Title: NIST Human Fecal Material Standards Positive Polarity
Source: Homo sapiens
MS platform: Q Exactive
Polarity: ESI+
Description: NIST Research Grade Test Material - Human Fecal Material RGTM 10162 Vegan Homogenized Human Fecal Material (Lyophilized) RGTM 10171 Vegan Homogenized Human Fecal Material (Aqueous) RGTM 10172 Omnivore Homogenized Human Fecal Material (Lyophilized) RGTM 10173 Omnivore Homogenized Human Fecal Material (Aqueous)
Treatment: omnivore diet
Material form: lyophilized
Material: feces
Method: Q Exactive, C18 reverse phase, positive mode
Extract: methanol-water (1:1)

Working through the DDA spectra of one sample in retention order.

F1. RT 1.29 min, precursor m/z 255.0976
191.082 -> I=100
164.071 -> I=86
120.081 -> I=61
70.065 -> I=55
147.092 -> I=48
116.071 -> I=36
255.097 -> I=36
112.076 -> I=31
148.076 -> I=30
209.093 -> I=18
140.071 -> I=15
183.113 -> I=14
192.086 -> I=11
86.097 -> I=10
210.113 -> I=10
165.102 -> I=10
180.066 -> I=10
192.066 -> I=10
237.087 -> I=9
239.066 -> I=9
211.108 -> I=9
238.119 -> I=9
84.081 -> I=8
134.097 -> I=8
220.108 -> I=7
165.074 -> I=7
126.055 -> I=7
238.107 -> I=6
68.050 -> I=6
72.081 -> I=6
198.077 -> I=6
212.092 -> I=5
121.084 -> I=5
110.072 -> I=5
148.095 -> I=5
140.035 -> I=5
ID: Composition C11H15N2O5+; not identified further. Class: Carboxylic acids and derivatives.
Fragment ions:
- 255.097: C11H15N2O5+ precursor
- 239.066: C10H11N2O5+
- 237.087: C11H13N2O4+
- 212.092: C10H14NO4+
- 211.108: C10H15N2O3+
- 209.093: C10H13N2O3+
- 198.077: C9H12NO4+
- 192.066: C10H10NO3+
- 191.082: C10H11N2O2+
- 183.113: C9H15N2O2+
- 180.066: C9H10NO3+
- 165.102: C9H13N2O+
- 164.071: C9H10NO2+
- 148.076: C9H10NO+
- 147.092: C9H11N2+
- 140.071: C7H10NO2+
- 140.035: C6H6NO3+
- 134.097: C9H12N+
- 126.055: C6H8NO2+
- 120.081: C8H10N+
- 116.071: C5H10NO2+
- 112.076: C6H10NO+
- 86.097: C5H12N+
- 84.081: C5H10N+
- 72.081: C4H10N+
- 70.065: C4H8N+
- 68.050: C4H6N+

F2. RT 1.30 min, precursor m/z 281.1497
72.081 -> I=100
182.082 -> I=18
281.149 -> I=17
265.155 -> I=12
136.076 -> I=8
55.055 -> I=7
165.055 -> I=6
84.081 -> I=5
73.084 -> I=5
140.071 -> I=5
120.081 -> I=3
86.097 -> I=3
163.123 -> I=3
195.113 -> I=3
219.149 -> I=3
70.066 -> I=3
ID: [M+H]+ of C14H20N2O4. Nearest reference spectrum Val-Tyr, CC(C)C(N)C(=O)NC(Cc1ccc(O)cc1)C(=O)O; the fit is partial, so an isomer is as likely.
Fragment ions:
- 281.149: C14H21N2O4+ precursor
- 182.082: C9H12NO3+
- 165.055: C9H9O3+
- 136.076: C8H10NO+
- 72.081: C4H10N+
- 55.055: C4H7+

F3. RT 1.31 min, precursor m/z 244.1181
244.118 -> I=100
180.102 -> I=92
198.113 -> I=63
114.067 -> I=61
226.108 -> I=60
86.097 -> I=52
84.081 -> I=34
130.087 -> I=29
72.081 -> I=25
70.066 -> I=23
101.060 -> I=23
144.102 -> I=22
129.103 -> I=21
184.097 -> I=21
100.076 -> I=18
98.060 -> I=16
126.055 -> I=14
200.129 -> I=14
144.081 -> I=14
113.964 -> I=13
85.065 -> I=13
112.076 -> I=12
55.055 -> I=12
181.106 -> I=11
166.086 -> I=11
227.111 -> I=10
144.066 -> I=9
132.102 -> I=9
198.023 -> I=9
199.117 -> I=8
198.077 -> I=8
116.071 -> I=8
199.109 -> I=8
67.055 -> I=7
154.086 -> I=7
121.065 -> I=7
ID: Composition C11H18NO5+; not identified further.
Fragment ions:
- 244.118: C11H18NO5+ precursor
- 226.108: C11H16NO4+
- 200.129: C10H18NO3+
- 198.113: C10H16NO3+
- 198.077: C9H12NO4+
- 184.097: C9H14NO3+
- 180.102: C10H14NO2+
- 166.086: C9H12NO2+
- 154.086: C8H12NO2+
- 144.102: C7H14NO2+
- 144.081: C10H10N+
- 144.066: C6H10NO3+
- 132.102: C6H14NO2+
- 130.087: C6H12NO2+
- 126.055: C6H8NO2+
- 121.065: C8H9O+
- 112.076: C6H10NO+
- 101.060: C5H9O2+
- 100.076: C5H10NO+
- 98.060: C5H8NO+
- 86.097: C5H12N+
- 85.065: C5H9O+
- 84.081: C5H10N+
- 72.081: C4H10N+
- 70.066: C4H8N+
- 67.055: C5H7+
- 55.055: C4H7+

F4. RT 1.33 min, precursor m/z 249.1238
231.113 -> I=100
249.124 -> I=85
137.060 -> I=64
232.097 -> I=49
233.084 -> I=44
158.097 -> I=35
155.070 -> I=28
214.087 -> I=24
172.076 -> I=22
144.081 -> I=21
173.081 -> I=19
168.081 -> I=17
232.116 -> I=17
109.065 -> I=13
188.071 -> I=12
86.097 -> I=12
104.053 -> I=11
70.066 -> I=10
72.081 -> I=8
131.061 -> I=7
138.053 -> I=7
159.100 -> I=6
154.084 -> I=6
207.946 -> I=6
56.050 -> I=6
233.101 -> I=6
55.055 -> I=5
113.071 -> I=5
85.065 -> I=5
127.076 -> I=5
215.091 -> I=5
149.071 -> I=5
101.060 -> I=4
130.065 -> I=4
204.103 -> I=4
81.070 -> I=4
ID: Composition C13H17N2O3+; not identified further.
Fragment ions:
- 249.124: C13H17N2O3+ precursor
- 232.097: C13H14NO3+
- 231.113: C13H15N2O2+
- 214.087: C13H12NO2+
- 204.103: C12H14NO2+
- 188.071: C11H10NO2+
- 172.076: C11H10NO+
- 168.081: C12H10N+
- 158.097: C11H12N+
- 155.070: C8H11O3+
- 149.071: C8H9N2O+
- 144.081: C10H10N+
- 137.060: C8H9O2+
- 131.061: C8H7N2+
- 130.065: C9H8N+
- 127.076: C7H11O2+
- 113.071: C5H9N2O+
- 109.065: C7H9O+
- 101.060: C5H9O2+
- 86.097: C5H12N+
- 85.065: C5H9O+
- 81.070: C6H9+
- 72.081: C4H10N+
- 70.066: C4H8N+
- 56.050: C3H6N+
- 55.055: C4H7+

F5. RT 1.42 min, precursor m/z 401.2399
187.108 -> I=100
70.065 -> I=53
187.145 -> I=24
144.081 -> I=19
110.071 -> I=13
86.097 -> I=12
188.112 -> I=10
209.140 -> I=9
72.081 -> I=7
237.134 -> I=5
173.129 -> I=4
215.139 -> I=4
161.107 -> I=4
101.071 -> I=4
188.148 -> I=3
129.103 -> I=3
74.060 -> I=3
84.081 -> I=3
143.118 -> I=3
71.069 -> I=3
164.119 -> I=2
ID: C18H33N4O6+; most likely C18H32N4O6 as [M+H]+. No structure assigned.
Fragment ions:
- 215.139: C10H19N2O3+
- 209.140: C10H17N4O+
- 187.145: C9H19N2O2+
- 187.108: C8H15N2O3+
- 173.129: C8H17N2O2+
- 144.081: C10H10N+
- 110.071: C5H8N3+
- 86.097: C5H12N+
- 72.081: C4H10N+
- 70.065: C4H8N+
Structure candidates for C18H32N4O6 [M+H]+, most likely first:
- CCC(C)C(NC(=O)C(N)C(C)O)C(=O)N1CCCC1C(=O)NC(C)C(=O)O (in silico) 8%
- CC(C)CC(NC(=O)C(N)C(C)O)C(=O)N1CCCC1C(=O)NC(C)C(=O)O (in silico) 6%
- other 86%

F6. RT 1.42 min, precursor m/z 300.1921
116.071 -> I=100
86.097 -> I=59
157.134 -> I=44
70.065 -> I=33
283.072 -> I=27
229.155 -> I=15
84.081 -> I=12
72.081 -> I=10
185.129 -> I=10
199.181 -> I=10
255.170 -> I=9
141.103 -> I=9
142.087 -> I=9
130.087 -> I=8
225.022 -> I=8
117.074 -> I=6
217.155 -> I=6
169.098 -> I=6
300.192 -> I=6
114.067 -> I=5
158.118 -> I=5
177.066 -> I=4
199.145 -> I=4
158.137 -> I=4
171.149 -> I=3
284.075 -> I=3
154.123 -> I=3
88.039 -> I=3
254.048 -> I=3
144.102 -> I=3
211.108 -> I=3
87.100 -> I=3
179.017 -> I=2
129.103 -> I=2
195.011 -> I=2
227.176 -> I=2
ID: C14H26N3O4+; most likely C14H25N3O4 as [M+H]+. No structure assigned.
Fragment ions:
- 300.192: C14H26N3O4+ precursor
- 255.170: C13H23N2O3+
- 229.155: C11H21N2O3+
- 217.155: C10H21N2O3+
- 199.181: C11H23N2O+
- 185.129: C9H17N2O2+
- 169.098: C8H13N2O2+
- 158.118: C8H16NO2+
- 157.134: C8H17N2O+
- 142.087: C7H12NO2+
- 141.103: C7H13N2O+
- 130.087: C6H12NO2+
- 116.071: C5H10NO2+
- 114.067: C4H8N3O+
- 86.097: C5H12N+
- 84.081: C5H10N+
- 72.081: C4H10N+
- 70.065: C4H8N+
Structure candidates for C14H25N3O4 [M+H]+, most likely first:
- Ala-Ile-Pro, CCC(C)C(NC(=O)C(C)N)C(=O)N1CCCC1C(=O)O 50%
- Ala-Leu-Pro, CC(C)CC(NC(=O)C(C)N)C(=O)N1CCCC1C(=O)O 4%
- Leu-Ala-Pro, CC(C)CC(N)C(=O)NC(C)C(=O)N1CCCC1C(=O)O 3%
- other 43%

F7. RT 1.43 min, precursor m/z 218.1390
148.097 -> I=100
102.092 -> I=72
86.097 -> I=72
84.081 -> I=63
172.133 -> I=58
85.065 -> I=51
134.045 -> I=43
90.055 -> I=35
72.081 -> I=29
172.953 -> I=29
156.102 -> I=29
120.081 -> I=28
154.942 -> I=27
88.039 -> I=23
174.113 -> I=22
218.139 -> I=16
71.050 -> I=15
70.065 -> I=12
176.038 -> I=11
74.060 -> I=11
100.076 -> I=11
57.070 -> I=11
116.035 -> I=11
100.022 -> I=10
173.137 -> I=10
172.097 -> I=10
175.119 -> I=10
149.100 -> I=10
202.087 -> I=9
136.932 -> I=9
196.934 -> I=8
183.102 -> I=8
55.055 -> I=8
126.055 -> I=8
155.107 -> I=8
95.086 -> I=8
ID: Composition C10H20NO4+; not identified further. Class: Carboxylic acids and derivatives.
Fragment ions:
- 218.139: C10H20NO4+ precursor
- 183.102: C10H15O3+
- 174.113: C8H16NO3+
- 172.133: C9H18NO2+
- 172.097: C8H14NO3+
- 156.102: C8H14NO2+
- 155.107: C9H15O2+
- 148.097: C6H14NO3+
- 134.045: C4H8NO4+
- 120.081: C8H10N+
- 116.035: C4H6NO3+
- 102.092: C5H12NO+
- 100.076: C5H10NO+
- 95.086: C7H11+
- 90.055: C3H8NO2+
- 88.039: C3H6NO2+
- 86.097: C5H12N+
- 85.065: C5H9O+
- 84.081: C5H10N+
- 74.060: C3H8NO+
- 72.081: C4H10N+
- 71.050: C4H7O+
- 70.065: C4H8N+
- 57.070: C4H9+
- 55.055: C4H7+

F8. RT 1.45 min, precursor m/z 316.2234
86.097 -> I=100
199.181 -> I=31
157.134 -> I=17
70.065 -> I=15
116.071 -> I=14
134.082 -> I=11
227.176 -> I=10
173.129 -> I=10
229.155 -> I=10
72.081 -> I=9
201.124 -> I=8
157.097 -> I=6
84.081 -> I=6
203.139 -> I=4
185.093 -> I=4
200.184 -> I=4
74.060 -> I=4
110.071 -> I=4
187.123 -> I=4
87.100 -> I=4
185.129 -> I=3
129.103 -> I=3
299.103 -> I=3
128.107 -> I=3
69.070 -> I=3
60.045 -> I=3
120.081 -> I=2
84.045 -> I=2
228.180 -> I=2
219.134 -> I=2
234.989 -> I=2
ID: C15H30N3O4+; most likely C15H29N3O4 as [M+H]+. No structure assigned.
Fragment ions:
- 229.155: C11H21N2O3+
- 227.176: C12H23N2O2+
- 203.139: C9H19N2O3+
- 201.124: C9H17N2O3+
- 199.181: C11H23N2O+
- 173.129: C8H17N2O2+
- 157.134: C8H17N2O+
- 157.097: C7H13N2O2+
- 134.082: C5H12NO3+
- 116.071: C5H10NO2+
- 86.097: C5H12N+
- 84.081: C5H10N+
- 72.081: C4H10N+
- 70.065: C4H8N+

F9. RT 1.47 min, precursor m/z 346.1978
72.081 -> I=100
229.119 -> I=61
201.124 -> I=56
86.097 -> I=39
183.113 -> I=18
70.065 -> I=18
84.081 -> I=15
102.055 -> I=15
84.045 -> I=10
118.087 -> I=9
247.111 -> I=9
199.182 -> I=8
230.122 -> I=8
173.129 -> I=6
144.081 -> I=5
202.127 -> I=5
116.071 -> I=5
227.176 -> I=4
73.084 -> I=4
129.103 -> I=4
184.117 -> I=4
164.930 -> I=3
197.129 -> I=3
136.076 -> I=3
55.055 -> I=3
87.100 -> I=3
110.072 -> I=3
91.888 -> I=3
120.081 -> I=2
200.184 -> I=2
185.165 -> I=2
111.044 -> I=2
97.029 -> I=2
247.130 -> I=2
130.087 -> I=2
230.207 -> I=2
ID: C15H28N3O6+; most likely C15H27N3O6 as [M+H]+. No structure assigned.
Fragment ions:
- 229.119: C10H17N2O4+
- 227.176: C12H23N2O2+
- 201.124: C9H17N2O3+
- 199.182: C11H23N2O+
- 183.113: C9H15N2O2+
- 173.129: C8H17N2O2+
- 144.081: C10H10N+
- 129.103: C6H13N2O+
- 118.087: C5H12NO2+
- 116.071: C5H10NO2+
- 102.055: C4H8NO2+
- 86.097: C5H12N+
- 84.081: C5H10N+
- 84.045: C4H6NO+
- 72.081: C4H10N+
- 70.065: C4H8N+

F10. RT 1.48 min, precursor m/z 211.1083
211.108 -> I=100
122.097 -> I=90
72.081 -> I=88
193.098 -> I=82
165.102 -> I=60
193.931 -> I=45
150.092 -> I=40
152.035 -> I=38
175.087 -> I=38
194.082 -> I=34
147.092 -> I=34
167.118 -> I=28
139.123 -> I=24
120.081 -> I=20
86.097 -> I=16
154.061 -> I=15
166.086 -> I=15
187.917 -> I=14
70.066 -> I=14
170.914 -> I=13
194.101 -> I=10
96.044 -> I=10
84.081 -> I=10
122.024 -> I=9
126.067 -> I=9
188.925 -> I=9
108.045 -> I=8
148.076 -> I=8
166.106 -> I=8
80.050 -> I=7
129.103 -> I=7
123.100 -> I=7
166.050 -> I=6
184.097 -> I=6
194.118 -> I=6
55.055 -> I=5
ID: C10H15N2O3+; most likely C10H14N2O3 as [M+H]+. No structure assigned.
Fragment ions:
- 211.108: C10H15N2O3+ precursor
- 194.082: C10H12NO3+
- 193.098: C10H13N2O2+
- 184.097: C9H14NO3+
- 175.087: C10H11N2O+
- 167.118: C9H15N2O+
- 166.086: C9H12NO2+
- 166.050: C8H8NO3+
- 165.102: C9H13N2O+
- 152.035: C7H6NO3+
- 150.092: C9H12NO+
- 148.076: C9H10NO+
- 147.092: C9H11N2+
- 139.123: C8H15N2+
- 129.103: C6H13N2O+
- 122.097: C8H12N+
- 122.024: C6H4NO2+
- 120.081: C8H10N+
- 108.045: C6H6NO+
- 96.044: C5H6NO+
- 86.097: C5H12N+
- 84.081: C5H10N+
- 80.050: C5H6N+
- 72.081: C4H10N+
- 70.066: C4H8N+
- 55.055: C4H7+
Structure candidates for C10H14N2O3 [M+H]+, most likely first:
- NCCCCn1c(C=O)ccc1C(=O)O (in silico) 17%
- other 83%

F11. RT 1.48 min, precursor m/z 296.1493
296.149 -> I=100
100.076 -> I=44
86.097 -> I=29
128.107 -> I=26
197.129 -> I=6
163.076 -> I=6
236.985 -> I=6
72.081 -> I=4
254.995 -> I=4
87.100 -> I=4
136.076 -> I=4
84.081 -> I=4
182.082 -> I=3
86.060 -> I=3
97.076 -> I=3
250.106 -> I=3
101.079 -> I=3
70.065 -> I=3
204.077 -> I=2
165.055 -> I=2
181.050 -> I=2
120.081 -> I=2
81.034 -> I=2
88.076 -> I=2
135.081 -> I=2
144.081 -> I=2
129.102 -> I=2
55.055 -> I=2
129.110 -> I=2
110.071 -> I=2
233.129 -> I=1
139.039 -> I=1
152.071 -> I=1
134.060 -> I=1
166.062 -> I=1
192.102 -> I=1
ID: C15H22NO5+; most likely C15H21NO5 as [M+H]+. No structure assigned.
Fragment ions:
- 296.149: C15H22NO5+ precursor
- 182.082: C9H12NO3+
- 181.050: C9H9O4+
- 165.055: C9H9O3+
- 163.076: C10H11O2+
- 136.076: C8H10NO+
- 135.081: C9H11O+
- 128.107: C7H14NO+
- 120.081: C8H10N+
- 100.076: C5H10NO+
- 88.076: C4H10NO+
- 86.097: C5H12N+
- 86.060: C4H8NO+
- 84.081: C5H10N+
- 81.034: C5H5O+
- 72.081: C4H10N+
- 70.065: C4H8N+

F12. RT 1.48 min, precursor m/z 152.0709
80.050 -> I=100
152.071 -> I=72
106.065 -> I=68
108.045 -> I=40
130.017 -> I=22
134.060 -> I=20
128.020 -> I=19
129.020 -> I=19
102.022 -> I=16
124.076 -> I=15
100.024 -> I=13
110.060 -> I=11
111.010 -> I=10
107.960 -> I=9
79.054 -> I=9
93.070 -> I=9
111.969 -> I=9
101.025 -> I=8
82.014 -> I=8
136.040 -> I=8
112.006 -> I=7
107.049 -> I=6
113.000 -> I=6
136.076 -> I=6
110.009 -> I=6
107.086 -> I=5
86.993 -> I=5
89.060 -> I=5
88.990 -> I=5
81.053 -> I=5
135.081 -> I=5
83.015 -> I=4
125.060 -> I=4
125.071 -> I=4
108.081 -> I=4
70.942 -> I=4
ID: Composition C8H10NO2+; not identified further.
Fragment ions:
- 152.071: C8H10NO2+ precursor
- 136.040: C7H6NO2+
- 134.060: C8H8NO+
- 125.060: C7H9O2+
- 124.076: C7H10NO+
- 110.060: C6H8NO+
- 108.045: C6H6NO+
- 107.049: C7H7O+
- 106.065: C7H8N+
- 93.070: C7H9+
- 80.050: C5H6N+
- 79.054: C6H7+
